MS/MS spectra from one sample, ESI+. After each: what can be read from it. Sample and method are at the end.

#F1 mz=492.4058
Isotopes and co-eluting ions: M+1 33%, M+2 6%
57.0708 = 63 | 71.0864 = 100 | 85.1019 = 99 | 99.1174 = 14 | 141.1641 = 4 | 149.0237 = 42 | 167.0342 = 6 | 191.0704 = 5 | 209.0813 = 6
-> C30H54NO4+; most likely C30H50O4 as [M+NH4]+. No structure assigned. Confidence 0.93. tR 433 s. CE 27.5.
Chance of each structure for C30H50O4 [M+NH4]+: Diundecyl phthalate, CCCCCCCCCCCOC(=O)c1ccccc1C(=O)OCCCCCCCCCCC: 15%; bis(9-methyldecyl) benzene-1,2-dicarboxylate, CC(C)CCCCCCCCOC(=O)c1ccccc1C(=O)OCCCCCCCCC(C)C: 11%; 1-O-decyl 2-O-dodecyl benzene-1,2-dicarboxylate, CCCCCCCCCCCCOC(=O)c1ccccc1C(=O)OCCCCCCCCCC: 4%; something else: 70%
Peaks: 209.0813: C11H13O4+; 191.0704: C11H11O3+; 167.0342: C8H7O4+; 149.0237: C8H5O3+; 141.1641: C10H21+; 99.1174: C7H15+; 85.1019: C6H13+; 71.0864: C5H11+; 57.0708: C4H9+

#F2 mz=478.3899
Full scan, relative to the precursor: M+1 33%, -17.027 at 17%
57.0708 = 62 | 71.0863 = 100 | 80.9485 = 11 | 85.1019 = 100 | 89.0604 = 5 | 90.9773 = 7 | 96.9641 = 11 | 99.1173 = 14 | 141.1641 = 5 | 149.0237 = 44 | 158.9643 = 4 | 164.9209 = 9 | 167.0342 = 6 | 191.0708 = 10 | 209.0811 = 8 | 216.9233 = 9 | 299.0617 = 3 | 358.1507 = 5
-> Ion formula probably C29H52NO4+. Confidence 0.72. tR 436 s. CE 27.5.
Peaks: 209.0811: C11H13O4+; 191.0708: C11H11O3+; 167.0342: C8H7O4+; 149.0237: C8H5O3+; 141.1641: C10H21+; 99.1173: C7H15+; 85.1019: C6H13+; 71.0863: C5H11+; 57.0708: C4H9+

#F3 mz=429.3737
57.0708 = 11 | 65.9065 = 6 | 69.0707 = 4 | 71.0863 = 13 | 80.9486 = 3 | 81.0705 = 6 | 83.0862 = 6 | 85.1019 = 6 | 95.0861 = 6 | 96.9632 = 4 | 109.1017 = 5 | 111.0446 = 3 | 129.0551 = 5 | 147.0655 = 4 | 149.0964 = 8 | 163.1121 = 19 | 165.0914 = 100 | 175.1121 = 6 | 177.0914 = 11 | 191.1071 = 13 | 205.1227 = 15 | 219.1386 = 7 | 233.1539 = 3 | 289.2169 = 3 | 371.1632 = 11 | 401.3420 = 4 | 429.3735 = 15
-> The ion is C29H49O2+. Likely class: Prenol lipids. Confidence 0.99. tR 447 s. CE 27.5.
Chance of each structure: Cc1c(C)c2c(c(C)c1O)C=CC(C)(CCCC(C)CCCC(C)CCCC(C)C)O2 as [M+H]+: 12%; Tocopherylquinone, CC1=C(C)C(=O)C(CCC(C)(O)CCCC(C)CCCC(C)CCCC(C)C)=C(C)C1=O as [M+H-H2O]+: 9%; Cc1c(C)c2c(c(C)c1O)CCC(C)(CCCC(C)CCCC(C)CCCC(C)(C)O)O2 as [M+H-H2O]+: 4%; 13-hydroxy-alpha-tocopherol, Cc1c(C)c2c(c(C)c1O)CCC(C)(CCCC(C)CCCC(C)CCCC(C)CO)O2 as [M+H-H2O]+: 3%; something else: 72%
Peaks: 429.3735: C29H49O2+ precursor; 219.1386: C14H19O2+; 205.1227: C13H17O2+; 191.1071: C12H15O2+; 177.0914: C11H13O2+; 175.1121: C12H15O+; 165.0914: C10H13O2+; 163.1121: C11H15O+; 149.0964: C10H13O+; 109.1017: C8H13+; 95.0861: C7H11+; 85.1019: C6H13+; 83.0862: C6H11+; 81.0705: C6H9+; 71.0863: C5H11+; 57.0708: C4H9+

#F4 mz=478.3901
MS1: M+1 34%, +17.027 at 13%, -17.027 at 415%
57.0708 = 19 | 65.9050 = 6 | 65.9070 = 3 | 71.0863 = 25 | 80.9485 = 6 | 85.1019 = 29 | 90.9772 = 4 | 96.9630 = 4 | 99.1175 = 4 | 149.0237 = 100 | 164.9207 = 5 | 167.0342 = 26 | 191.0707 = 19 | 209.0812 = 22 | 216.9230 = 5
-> C29H52NO4+; most likely C29H48O4 as [M+NH4]+. No structure assigned. Likely class: Benzene and substituted derivatives. Confidence 0.94. tR 458 s. CE 27.5.
Chance of each structure for C29H48O4 [M+NH4]+: 1-O-decyl 2-O-undecyl benzene-1,2-dicarboxylate, CCCCCCCCCCCOC(=O)c1ccccc1C(=O)OCCCCCCCCCC: 10%; 2-O-octadecyl 1-O-propyl benzene-1,2-dicarboxylate, CCCCCCCCCCCCCCCCCCOC(=O)c1ccccc1C(=O)OCCC: 5%; something else: 85%
Peaks: 209.0812: C11H13O4+; 191.0707: C11H11O3+; 167.0342: C8H7O4+; 149.0237: C8H5O3+; 99.1175: C7H15+; 85.1019: C6H13+; 71.0863: C5H11+; 57.0708: C4H9+

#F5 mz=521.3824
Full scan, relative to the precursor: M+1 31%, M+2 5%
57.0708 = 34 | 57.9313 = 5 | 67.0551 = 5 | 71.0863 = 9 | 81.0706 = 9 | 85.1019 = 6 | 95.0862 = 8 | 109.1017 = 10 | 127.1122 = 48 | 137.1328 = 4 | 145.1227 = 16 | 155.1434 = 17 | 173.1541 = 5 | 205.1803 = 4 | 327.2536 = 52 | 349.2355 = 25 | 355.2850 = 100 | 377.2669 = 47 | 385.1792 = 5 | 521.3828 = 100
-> C29H54NaO6+; most likely C29H54O6 as [M+Na]+. No structure assigned. Likely class: Glycerolipids. Confidence 1.00. tR 478 s. CE 27.5.
Peaks: 521.3828: C29H54NaO6+ precursor; 377.2669: C21H38NaO4+; 349.2355: C19H34NaO4+; 327.2536: C19H35O4+; 173.1541: C10H21O2+; 155.1434: C10H19O+; 145.1227: C8H17O2+; 137.1328: C10H17+; 127.1122: C8H15O+; 109.1017: C8H13+; 95.0862: C7H11+; 85.1019: C6H13+; 81.0706: C6H9+; 71.0863: C5H11+; 67.0551: C5H7+; 57.0708: C4H9+

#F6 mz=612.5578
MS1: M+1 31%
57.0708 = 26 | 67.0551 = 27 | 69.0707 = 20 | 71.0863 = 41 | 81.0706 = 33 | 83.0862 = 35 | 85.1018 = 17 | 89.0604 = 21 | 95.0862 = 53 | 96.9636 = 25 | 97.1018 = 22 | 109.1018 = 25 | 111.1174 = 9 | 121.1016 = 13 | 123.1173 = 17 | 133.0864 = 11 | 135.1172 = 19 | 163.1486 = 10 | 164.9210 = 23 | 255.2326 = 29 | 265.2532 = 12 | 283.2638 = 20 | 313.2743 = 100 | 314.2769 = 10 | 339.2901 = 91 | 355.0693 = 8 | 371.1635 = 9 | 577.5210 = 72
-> Head-group and chain ions give diacylglycerol: DG 16:0_18:1, C37H70O5, [M+NH4]+. tR 480 s. CE 27.5.
Peaks: 577.5210: C37H69O4+; 339.2901: C21H39O3+; 313.2743: C19H37O3+; 283.2638: C18H35O2+; 265.2532: C18H33O+; 255.2326: C16H31O2+; 163.1486: C12H19+; 111.1174: C8H15+; 109.1018: C8H13+; 97.1018: C7H13+; 95.0862: C7H11+; 85.1018: C6H13+; 83.0862: C6H11+; 81.0706: C6H9+; 71.0863: C5H11+; 69.0707: C5H9+; 67.0551: C5H7+; 57.0708: C4H9+

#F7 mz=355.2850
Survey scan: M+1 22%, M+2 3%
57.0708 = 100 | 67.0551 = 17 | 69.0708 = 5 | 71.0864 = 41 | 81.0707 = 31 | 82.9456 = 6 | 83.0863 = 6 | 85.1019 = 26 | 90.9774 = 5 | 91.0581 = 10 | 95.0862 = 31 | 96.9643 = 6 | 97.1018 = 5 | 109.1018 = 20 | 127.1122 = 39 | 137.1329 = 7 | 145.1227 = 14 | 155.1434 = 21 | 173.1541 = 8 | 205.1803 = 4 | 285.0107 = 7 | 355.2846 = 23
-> The ion is C21H39O4+. Possibly formed in the source. Confidence 0.98. tR 482 s. CE 27.5.
Peaks: 355.2846: C21H39O4+ precursor; 205.1803: C11H25O3+; 173.1541: C10H21O2+; 155.1434: C10H19O+; 145.1227: C8H17O2+; 137.1329: C10H17+; 127.1122: C8H15O+; 109.1018: C8H13+; 97.1018: C7H13+; 95.0862: C7H11+; 85.1019: C6H13+; 83.0863: C6H11+; 81.0707: C6H9+; 71.0864: C5H11+; 69.0708: C5H9+; 67.0551: C5H7+; 57.0708: C4H9+

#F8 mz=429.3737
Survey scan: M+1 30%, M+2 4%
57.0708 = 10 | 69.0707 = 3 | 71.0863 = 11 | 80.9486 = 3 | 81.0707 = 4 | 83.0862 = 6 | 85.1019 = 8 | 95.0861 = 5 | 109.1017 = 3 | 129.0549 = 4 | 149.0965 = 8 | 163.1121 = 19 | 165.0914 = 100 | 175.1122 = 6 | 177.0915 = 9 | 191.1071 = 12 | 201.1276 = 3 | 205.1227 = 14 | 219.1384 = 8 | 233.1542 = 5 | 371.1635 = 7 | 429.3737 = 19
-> The ion is C29H49O2+. Likely class: Prenol lipids. Confidence 0.99. tR 484 s. CE 27.5.
Peaks: 429.3737: C29H49O2+ precursor; 233.1542: C15H21O2+; 219.1384: C14H19O2+; 205.1227: C13H17O2+; 191.1071: C12H15O2+; 177.0915: C11H13O2+; 175.1122: C12H15O+; 165.0914: C10H13O2+; 163.1121: C11H15O+; 149.0965: C10H13O+; 95.0861: C7H11+; 85.1019: C6H13+; 83.0862: C6H11+; 81.0707: C6H9+; 71.0863: C5H11+; 57.0708: C4H9+

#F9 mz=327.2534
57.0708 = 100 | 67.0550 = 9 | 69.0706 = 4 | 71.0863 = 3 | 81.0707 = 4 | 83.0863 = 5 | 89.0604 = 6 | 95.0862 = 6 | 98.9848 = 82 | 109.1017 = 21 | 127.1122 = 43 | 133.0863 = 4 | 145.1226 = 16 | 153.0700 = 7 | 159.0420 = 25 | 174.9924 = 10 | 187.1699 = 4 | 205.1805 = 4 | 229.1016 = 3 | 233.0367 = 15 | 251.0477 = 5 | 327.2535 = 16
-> The ion is C19H35O4+. Possibly formed in the source. Confidence 0.97. tR 485 s. CE 27.5.
Peaks: 327.2535: C19H35O4+ precursor; 187.1699: C11H23O2+; 145.1226: C8H17O2+; 127.1122: C8H15O+; 109.1017: C8H13+; 95.0862: C7H11+; 83.0863: C6H11+; 81.0707: C6H9+; 67.0550: C5H7+; 57.0708: C4H9+

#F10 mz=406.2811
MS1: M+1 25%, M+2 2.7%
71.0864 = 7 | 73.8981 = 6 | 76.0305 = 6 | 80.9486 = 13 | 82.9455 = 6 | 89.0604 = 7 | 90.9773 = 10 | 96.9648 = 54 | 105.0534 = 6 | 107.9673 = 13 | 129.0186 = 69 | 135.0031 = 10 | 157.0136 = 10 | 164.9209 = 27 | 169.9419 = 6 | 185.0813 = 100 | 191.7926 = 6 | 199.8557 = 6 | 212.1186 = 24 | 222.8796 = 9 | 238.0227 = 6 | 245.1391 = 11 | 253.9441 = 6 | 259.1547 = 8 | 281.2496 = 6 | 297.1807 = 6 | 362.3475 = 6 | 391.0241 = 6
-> C20H40NO7+; most likely C20H36O7 as [M+NH4]+. No structure assigned. Confidence 0.93. tR 538 s. CE 27.5.
Chance of each structure for C20H36O7 [M+NH4]+: CCCCCCOC(=O)C(O)(CC(=O)OCCCC)CC(=O)OCCCC: 20%; CCCCCCOC(=O)CC(O)(CC(=O)OCCCC)C(=O)OCCCC (in silico): 12%; something else: 68%
Peaks: 281.2496: C18H33O2+; 259.1547: C13H23O5+; 245.1391: C12H21O5+; 185.0813: C9H13O4+; 157.0136: C6H5O5+; 129.0186: C5H5O4+; 89.0604: C4H9O2+; 71.0864: C5H11+

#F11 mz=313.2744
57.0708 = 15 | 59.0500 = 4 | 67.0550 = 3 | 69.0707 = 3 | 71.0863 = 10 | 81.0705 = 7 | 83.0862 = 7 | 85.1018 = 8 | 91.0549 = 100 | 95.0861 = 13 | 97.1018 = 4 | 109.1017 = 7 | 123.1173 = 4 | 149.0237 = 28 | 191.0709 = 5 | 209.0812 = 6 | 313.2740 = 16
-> The ion is C19H37O3+. Possibly formed in the source. Confidence 1.00. tR 539 s. CE 27.5.
Peaks: 313.2740: C19H37O3+ precursor; 109.1017: C8H13+; 97.1018: C7H13+; 95.0861: C7H11+; 91.0549: C7H7+; 85.1018: C6H13+; 83.0862: C6H11+; 81.0705: C6H9+; 71.0863: C5H11+; 57.0708: C4H9+

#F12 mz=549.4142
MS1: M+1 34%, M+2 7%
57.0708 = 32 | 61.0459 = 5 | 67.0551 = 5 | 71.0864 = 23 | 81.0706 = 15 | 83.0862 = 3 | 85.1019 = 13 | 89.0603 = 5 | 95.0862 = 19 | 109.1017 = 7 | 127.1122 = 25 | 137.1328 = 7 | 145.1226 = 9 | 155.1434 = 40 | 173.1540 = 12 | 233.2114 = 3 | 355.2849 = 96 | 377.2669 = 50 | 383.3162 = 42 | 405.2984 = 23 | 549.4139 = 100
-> C31H58NaO6+; most likely C31H58O6 as [M+Na]+. No structure assigned. Likely class: Glycerolipids. Confidence 0.96. tR 559 s. CE 27.5.
Peaks: 549.4139: C31H58NaO6+ precursor; 405.2984: C23H42NaO4+; 377.2669: C21H38NaO4+; 173.1540: C10H21O2+; 155.1434: C10H19O+; 145.1226: C8H17O2+; 137.1328: C10H17+; 127.1122: C8H15O+; 109.1017: C8H13+; 95.0862: C7H11+; 85.1019: C6H13+; 81.0706: C6H9+; 71.0864: C5H11+; 67.0551: C5H7+; 57.0708: C4H9+

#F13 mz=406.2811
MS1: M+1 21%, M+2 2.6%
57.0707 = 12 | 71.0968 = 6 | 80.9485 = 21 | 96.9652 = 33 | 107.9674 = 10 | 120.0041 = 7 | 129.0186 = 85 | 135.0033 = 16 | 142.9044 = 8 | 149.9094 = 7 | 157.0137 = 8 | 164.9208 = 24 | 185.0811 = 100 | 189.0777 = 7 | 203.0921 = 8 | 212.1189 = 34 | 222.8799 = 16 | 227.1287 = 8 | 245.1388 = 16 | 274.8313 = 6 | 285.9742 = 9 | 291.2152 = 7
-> C20H40NO7+; most likely C20H36O7 as [M+NH4]+. No structure assigned. Likely class: Carboxylic acids and derivatives. Confidence 0.93. tR 559 s. CE 27.5.
Chance of each structure for C20H36O7 [M+NH4]+: CCCCCCOC(=O)C(O)(CC(=O)OCCCC)CC(=O)OCCCC: 20%; CCCCCCOC(=O)CC(O)(CC(=O)OCCCC)C(=O)OCCCC (in silico): 12%; something else: 68%
Peaks: 245.1388: C12H21O5+; 203.0921: C9H15O5+; 185.0811: C9H13O4+; 157.0137: C6H5O5+; 129.0186: C5H5O4+; 57.0707: C4H9+

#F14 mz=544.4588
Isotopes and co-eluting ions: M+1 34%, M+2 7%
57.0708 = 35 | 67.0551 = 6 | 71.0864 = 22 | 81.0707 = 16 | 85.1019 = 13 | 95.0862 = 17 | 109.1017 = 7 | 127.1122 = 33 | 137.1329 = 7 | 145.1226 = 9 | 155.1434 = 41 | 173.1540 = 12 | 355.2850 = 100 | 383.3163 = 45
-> C31H62NO6+; most likely C31H58O6 as [M+NH4]+. No structure assigned. Likely class: Glycerolipids. Confidence 0.99. tR 561 s. CE 27.5.
Peaks: 383.3163: C23H43O4+; 355.2850: C21H39O4+; 173.1540: C10H21O2+; 155.1434: C10H19O+; 145.1226: C8H17O2+; 137.1329: C10H17+; 127.1122: C8H15O+; 109.1017: C8H13+; 95.0862: C7H11+; 85.1019: C6H13+; 81.0707: C6H9+; 71.0864: C5H11+; 67.0551: C5H7+; 57.0708: C4H9+

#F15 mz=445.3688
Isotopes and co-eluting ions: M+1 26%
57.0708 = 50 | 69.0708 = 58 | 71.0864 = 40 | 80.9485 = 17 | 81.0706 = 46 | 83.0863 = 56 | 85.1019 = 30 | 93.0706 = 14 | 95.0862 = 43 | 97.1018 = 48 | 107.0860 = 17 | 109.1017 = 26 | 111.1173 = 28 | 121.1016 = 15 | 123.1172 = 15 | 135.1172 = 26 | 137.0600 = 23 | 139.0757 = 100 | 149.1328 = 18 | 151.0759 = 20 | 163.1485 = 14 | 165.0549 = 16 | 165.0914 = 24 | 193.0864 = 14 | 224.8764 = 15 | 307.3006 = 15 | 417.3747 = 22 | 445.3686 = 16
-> The ion is C29H49O3+. Confidence 0.98. tR 568 s. CE 27.5.
Peaks: 445.3686: C29H49O3+ precursor; 417.3747: C28H49O2+; 307.3006: C21H39O+; 193.0864: C11H13O3+; 165.0914: C10H13O2+; 165.0549: C9H9O3+; 163.1485: C12H19+; 151.0759: C9H11O2+; 149.1328: C11H17+; 139.0757: C8H11O2+; 137.0600: C8H9O2+; 111.1173: C8H15+; 109.1017: C8H13+; 107.0860: C8H11+; 97.1018: C7H13+; 95.0862: C7H11+; 93.0706: C7H9+; 85.1019: C6H13+; 83.0863: C6H11+; 81.0706: C6H9+; 71.0864: C5H11+; 69.0708: C5H9+; 57.0708: C4H9+

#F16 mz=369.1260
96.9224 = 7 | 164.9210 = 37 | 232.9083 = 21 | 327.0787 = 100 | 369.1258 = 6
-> C21H22O4P+; most likely C21H21O4P as [M+H]+. No structure assigned. Likely class: Organic phosphoric acids and derivatives. Confidence 0.96. tR 601 s. CE 27.5.
Chance of each structure for C21H21O4P [M+H]+: 2-Isopropylphenyl diphenyl phosphate, CC(C)c1ccccc1OP(=O)(Oc1ccccc1)Oc1ccccc1: 24%; diphenyl (4-propan-2-ylphenyl) phosphate, CC(C)c1ccc(OP(=O)(Oc2ccccc2)Oc2ccccc2)cc1: 7%; something else: 69%
Peaks: 369.1258: C21H22O4P+ precursor; 327.0787: C18H16O4P+

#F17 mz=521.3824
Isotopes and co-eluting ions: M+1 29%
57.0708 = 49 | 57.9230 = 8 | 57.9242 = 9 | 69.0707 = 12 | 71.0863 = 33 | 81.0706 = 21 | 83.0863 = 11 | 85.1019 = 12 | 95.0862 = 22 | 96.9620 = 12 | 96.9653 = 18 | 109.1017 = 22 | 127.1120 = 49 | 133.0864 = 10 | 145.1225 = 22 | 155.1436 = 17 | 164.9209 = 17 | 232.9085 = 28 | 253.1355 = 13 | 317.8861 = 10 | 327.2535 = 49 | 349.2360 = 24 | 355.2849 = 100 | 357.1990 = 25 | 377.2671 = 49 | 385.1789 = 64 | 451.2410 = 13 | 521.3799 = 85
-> C29H54NaO6+; most likely C29H54O6 as [M+Na]+. No structure assigned. Likely class: Glycerolipids. Confidence 0.94. tR 618 s. CE 27.5.
Peaks: 521.3799: C29H54NaO6+ precursor; 377.2671: C21H38NaO4+; 349.2360: C19H34NaO4+; 327.2535: C19H35O4+; 155.1436: C10H19O+; 145.1225: C8H17O2+; 127.1120: C8H15O+; 109.1017: C8H13+; 95.0862: C7H11+; 85.1019: C6H13+; 83.0863: C6H11+; 81.0706: C6H9+; 71.0863: C5H11+; 69.0707: C5H9+; 57.0708: C4H9+

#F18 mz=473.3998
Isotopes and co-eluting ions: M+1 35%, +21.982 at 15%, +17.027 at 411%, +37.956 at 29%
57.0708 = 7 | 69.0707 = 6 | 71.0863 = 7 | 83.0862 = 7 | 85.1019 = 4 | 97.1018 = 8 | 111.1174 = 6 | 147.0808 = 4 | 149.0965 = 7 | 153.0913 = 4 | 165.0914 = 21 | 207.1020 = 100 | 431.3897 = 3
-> [M+H]+ of alpha-TOCHOPHERYL ACETATE (C31H52O3); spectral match. CC(=O)Oc1c(C)c(C)c2c(c1C)CCC(C)(CCCC(C)CCCC(C)CCCC(C)C)O2 Branching and double-bond position are not determined by this spectrum. Compound class: Lipids and lipid-like molecules > Prenol lipids. tR 619 s. CE 27.5.
Peaks: 431.3897: C29H51O2+; 207.1020: C12H15O3+; 165.0914: C10H13O2+; 153.0913: C9H13O2+; 149.0965: C10H13O+; 147.0808: C10H11O+; 111.1174: C8H15+; 97.1018: C7H13+; 85.1019: C6H13+; 83.0862: C6H11+; 71.0863: C5H11+; 69.0707: C5H9+; 57.0708: C4H9+

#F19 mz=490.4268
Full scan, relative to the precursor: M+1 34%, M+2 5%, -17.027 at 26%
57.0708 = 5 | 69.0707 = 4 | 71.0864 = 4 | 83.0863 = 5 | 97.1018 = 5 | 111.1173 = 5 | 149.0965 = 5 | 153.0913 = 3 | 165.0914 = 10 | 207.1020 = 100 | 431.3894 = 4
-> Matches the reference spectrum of alpha-TOCHOPHERYL ACETATE. Formula C31H52O3, ion [M+NH4]+, structure CC(=O)Oc1c(C)c(C)c2c(c1C)CCC(C)(CCCC(C)CCCC(C)CCCC(C)C)O2. Chain, branch and double-bond positions are not determined. Class: Prenol lipids. tR 625 s. CE 27.5.
Peaks: 431.3894: C29H51O2+; 207.1020: C12H15O3+; 165.0914: C10H13O2+; 153.0913: C9H13O2+; 149.0965: C10H13O+; 111.1173: C8H15+; 97.1018: C7H13+; 83.0863: C6H11+; 71.0864: C5H11+; 69.0707: C5H9+; 57.0708: C4H9+

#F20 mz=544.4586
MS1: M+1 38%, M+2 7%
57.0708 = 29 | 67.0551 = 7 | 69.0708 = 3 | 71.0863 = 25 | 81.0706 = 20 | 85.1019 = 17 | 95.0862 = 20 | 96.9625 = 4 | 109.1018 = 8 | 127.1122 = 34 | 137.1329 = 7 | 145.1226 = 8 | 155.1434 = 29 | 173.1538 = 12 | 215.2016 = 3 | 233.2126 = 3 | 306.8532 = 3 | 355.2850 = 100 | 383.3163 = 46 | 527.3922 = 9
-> C31H62NO6+; most likely C31H58O6 as [M+NH4]+. No structure assigned. Likely class: Glycerolipids. Confidence 0.97. tR 626 s. CE 27.5.
Peaks: 383.3163: C23H43O4+; 355.2850: C21H39O4+; 173.1538: C10H21O2+; 155.1434: C10H19O+; 145.1226: C8H17O2+; 137.1329: C10H17+; 127.1122: C8H15O+; 109.1018: C8H13+; 95.0862: C7H11+; 85.1019: C6H13+; 81.0706: C6H9+; 71.0863: C5H11+; 67.0551: C5H7+; 57.0708: C4H9+

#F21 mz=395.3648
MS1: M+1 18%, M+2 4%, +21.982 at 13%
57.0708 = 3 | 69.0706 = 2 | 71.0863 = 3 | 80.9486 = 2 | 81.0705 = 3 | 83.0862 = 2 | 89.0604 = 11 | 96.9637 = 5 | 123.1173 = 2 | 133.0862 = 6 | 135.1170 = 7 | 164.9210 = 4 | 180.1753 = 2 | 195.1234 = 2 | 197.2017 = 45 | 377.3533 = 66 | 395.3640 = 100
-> Ion formula probably C24H47N2O2+. Confidence 0.78. tR 627 s. CE 27.5.
Peaks: 395.3640: C24H47N2O2+ precursor; 377.3533: C24H45N2O+; 197.2017: C12H25N2+; 71.0863: C5H11+

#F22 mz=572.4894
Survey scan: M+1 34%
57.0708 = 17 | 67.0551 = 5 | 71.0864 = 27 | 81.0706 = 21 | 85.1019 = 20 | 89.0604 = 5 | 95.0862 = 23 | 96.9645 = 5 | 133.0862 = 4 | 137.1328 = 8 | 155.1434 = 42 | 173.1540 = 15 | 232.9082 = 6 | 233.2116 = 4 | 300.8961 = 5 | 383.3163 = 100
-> Level 3: TG 30:0 | C33H62O6 | [M+NH4]+. tR 631 s. CE 27.5.
Peaks: 383.3163: C23H43O4+; 173.1540: C10H21O2+; 155.1434: C10H19O+; 137.1328: C10H17+; 95.0862: C7H11+; 85.1019: C6H13+; 81.0706: C6H9+; 71.0864: C5H11+; 67.0551: C5H7+; 57.0708: C4H9+

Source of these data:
Species: Homo sapiens
Mass spectrometer: Thermo Q Exactive Orbitrap
Preparation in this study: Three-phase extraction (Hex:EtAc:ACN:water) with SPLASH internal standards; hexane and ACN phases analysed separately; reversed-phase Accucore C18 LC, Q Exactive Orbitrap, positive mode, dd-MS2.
Sample metadata: clinical group: healthy; material: adipose tissue; extract: hexane phase (neutral lipids); sample source: Abdominal WAT; chromatography: Reversed phase; Thermo Accucore C18 (150 x 2.1mm,2.6um)
Data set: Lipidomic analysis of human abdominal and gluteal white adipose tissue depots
